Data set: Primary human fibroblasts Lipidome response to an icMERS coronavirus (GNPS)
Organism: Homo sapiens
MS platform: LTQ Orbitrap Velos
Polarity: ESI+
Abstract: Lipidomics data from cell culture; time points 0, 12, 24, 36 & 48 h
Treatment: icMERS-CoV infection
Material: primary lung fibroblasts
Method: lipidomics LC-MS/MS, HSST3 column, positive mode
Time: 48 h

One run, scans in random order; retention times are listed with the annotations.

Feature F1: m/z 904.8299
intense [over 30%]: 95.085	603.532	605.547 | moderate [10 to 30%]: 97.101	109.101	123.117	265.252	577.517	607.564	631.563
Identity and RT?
triacylglycerol; TG 54:2; C57H106O6; [M+NH4]+. Retention 71.96 min.
Annotated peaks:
95.085: C7H11+
97.101: C7H13+
109.101: C8H13+
123.117: C9H15+
265.252: C18H33O+
577.517: C37H69O4+
603.532: C39H71O4+
605.547: C39H73O4+
607.564: C39H75O4+
631.563: C41H75O4+

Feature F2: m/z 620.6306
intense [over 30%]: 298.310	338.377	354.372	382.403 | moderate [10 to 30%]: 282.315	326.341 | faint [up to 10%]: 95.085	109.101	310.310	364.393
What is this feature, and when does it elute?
The ion is C41H82NO2+. Confidence 0.97. Retention 70.38 min.
Annotated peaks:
95.085: C7H11+
109.101: C8H13+
282.315: C19H40N+
298.310: C19H40NO+
326.341: C21H44NO+
338.377: C23H48N+
354.372: C23H48NO+
364.393: C25H50N+
382.403: C25H52NO+

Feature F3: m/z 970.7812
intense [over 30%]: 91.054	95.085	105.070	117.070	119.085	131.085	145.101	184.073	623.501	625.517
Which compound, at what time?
Level 3: TG 60:11 | C63H100O6 | [M+NH4]+. Retention 68.94 min.
Annotated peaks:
91.054: C7H7+
95.085: C7H11+
105.070: C8H9+
117.070: C9H9+
119.085: C9H11+
131.085: C10H11+
145.101: C11H13+
623.501: C41H67O4+
625.517: C41H69O4+

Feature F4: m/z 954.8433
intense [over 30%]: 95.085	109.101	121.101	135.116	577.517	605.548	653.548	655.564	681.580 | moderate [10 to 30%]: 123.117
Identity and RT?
[M+NH4]+ of TG 58:5, C61H108O6 (rule-based lipid annotation). Retention 71.26 min.
Annotated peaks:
95.085: C7H11+
109.101: C8H13+
121.101: C9H13+
123.117: C9H15+
135.116: C10H15+
577.517: C37H69O4+
605.548: C39H73O4+
653.548: C43H73O4+
655.564: C43H75O4+
681.580: C45H77O4+

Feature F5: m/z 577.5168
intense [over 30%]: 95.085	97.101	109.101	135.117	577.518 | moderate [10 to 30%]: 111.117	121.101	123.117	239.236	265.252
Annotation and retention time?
The ion is C37H69O4+. Class: Glycerolipids. Confidence 1.00. Retention 70.86 min.
Annotated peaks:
95.085: C7H11+
97.101: C7H13+
109.101: C8H13+
111.117: C8H15+
121.101: C9H13+
123.117: C9H15+
135.117: C10H15+
239.236: C16H31O+
265.252: C18H33O+
577.518: C37H69O4+ (precursor)

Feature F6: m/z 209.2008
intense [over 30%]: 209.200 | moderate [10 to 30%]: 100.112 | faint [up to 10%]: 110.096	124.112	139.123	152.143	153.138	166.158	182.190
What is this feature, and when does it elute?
C13H25N2+; most likely C13H24N2 as [M+H]+. No structure assigned. Confidence 0.82. Retention 74.16 min.
Annotated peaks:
100.112: C6H14N+ (loss of C7H11N)
110.096: C7H12N+ (loss of C6H13N)
124.112: C8H14N+ (loss of C5H11N)
139.123: C8H15N2+ (loss of C5H10)
152.143: C10H18N+ (loss of C3H7N)
153.138: C9H17N2+ (loss of C4H8)
166.158: C11H20N+ (loss of C2H5N)
182.190: C12H24N+ (loss of HCN)
209.200: C13H25N2+ (precursor)

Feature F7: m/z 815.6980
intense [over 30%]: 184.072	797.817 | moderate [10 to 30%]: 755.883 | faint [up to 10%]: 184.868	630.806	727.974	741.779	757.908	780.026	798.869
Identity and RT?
Lipid: SM 42:1;O2 (C47H95N2O6P, [M+H]+). Retention 78.15 min.
Annotated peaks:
184.072: C5H15NO4P+

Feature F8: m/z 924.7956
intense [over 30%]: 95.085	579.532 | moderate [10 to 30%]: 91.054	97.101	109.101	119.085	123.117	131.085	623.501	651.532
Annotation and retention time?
triacylglycerol; TG 56:6; C59H102O6; [M+NH4]+. Retention 70.53 min.
Annotated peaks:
91.054: C7H7+
95.085: C7H11+
97.101: C7H13+
109.101: C8H13+
119.085: C9H11+
123.117: C9H15+
131.085: C10H11+
579.532: C37H71O4+
623.501: C41H67O4+
651.532: C43H71O4+

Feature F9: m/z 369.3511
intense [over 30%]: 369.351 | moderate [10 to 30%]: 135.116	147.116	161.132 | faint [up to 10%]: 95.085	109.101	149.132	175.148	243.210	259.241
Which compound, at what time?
The ion is C27H45+. Class: Steroids and steroid derivatives. Confidence 1.00. Retention 74.84 min.
Annotated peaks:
95.085: C7H11+
109.101: C8H13+
135.116: C10H15+
147.116: C11H15+
149.132: C11H17+
161.132: C12H17+
175.148: C13H19+ (loss of C14H26)
243.210: C18H27+ (loss of C9H18)
259.241: C19H31+ (loss of C8H14)
369.351: C27H45+ (precursor)

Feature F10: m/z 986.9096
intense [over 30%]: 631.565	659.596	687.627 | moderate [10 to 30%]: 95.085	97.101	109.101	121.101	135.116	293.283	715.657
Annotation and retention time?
triacylglycerol; TG 60:3; C63H116O6; [M+NH4]+. Retention 72.78 min.
Annotated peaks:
95.085: C7H11+
97.101: C7H13+
109.101: C8H13+
121.101: C9H13+
135.116: C10H15+
293.283: C20H37O+
631.565: C41H75O4+
659.596: C43H79O4+
687.627: C45H83O4+
715.657: C47H87O4+

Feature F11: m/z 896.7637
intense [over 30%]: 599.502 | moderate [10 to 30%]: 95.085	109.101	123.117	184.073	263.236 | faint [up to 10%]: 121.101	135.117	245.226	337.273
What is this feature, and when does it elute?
Lipid: TG 54:6 (C57H98O6, [M+NH4]+). Retention 68.86 min.
Annotated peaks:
95.085: C7H11+
109.101: C8H13+
121.101: C9H13+
123.117: C9H15+
135.117: C10H15+
245.226: C18H29+
263.236: C18H31O+
337.273: C21H37O3+
599.502: C39H67O4+

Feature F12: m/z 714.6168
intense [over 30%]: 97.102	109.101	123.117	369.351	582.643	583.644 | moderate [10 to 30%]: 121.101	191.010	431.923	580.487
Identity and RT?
[M+NH4]+ of CE 22:6, C49H76O2 (rule-based lipid annotation). Retention 71.04 min.
Annotated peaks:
97.102: C7H13+
109.101: C8H13+
121.101: C9H13+
123.117: C9H15+
369.351: C27H45+

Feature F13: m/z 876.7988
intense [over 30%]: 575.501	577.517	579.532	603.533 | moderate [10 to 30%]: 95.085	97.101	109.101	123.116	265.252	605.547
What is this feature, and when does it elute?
Level 3: TG 52:2 | C55H102O6 | [M+NH4]+. Retention 71.22 min.
Annotated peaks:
95.085: C7H11+
97.101: C7H13+
109.101: C8H13+
123.116: C9H15+
265.252: C18H33O+
575.501: C37H67O4+
577.517: C37H69O4+
579.532: C37H71O4+
603.533: C39H71O4+
605.547: C39H73O4+

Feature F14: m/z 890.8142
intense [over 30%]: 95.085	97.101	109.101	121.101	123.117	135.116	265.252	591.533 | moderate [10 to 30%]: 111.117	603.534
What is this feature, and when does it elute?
triacylglycerol; TG 53:2; C56H104O6; [M+NH4]+. Retention 71.23 min.
Annotated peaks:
95.085: C7H11+
97.101: C7H13+
109.101: C8H13+
111.117: C8H15+
121.101: C9H13+
123.117: C9H15+
135.116: C10H15+
265.252: C18H33O+
591.533: C38H71O4+
603.534: C39H71O4+

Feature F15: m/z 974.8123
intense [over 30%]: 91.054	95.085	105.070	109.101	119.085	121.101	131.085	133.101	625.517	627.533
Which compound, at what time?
Level 3: TG 60:9 | C63H104O6 | [M+NH4]+. Retention 69.89 min.
Annotated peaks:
91.054: C7H7+
95.085: C7H11+
105.070: C8H9+
109.101: C8H13+
119.085: C9H11+
121.101: C9H13+
131.085: C10H11+
133.101: C10H13+
625.517: C41H69O4+
627.533: C41H71O4+

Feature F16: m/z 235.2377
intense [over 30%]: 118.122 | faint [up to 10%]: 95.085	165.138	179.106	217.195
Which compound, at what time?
The ion is C12H31N2O2+. Confidence 0.97. Retention 76.38 min.
Annotated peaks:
118.122: C6H16NO+ (loss of C6H15NO)

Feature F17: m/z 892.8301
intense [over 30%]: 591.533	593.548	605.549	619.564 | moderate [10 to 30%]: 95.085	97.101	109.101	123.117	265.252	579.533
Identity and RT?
Level 3: TG 53:1 | C56H106O6 | [M+NH4]+. Retention 71.89 min.
Annotated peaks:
95.085: C7H11+
97.101: C7H13+
109.101: C8H13+
123.117: C9H15+
265.252: C18H33O+
579.533: C37H71O4+
591.533: C38H71O4+
593.548: C38H73O4+
605.549: C39H73O4+
619.564: C40H75O4+

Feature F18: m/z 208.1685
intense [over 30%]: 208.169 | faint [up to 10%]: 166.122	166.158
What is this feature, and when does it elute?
The ion is C13H22NO+. Confidence 0.93. Retention 84.17 min.
Annotated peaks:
166.122: C10H16NO+ (loss of C3H6)
166.158: C11H20N+ (loss of C2H2O)
208.169: C13H22NO+ (precursor)
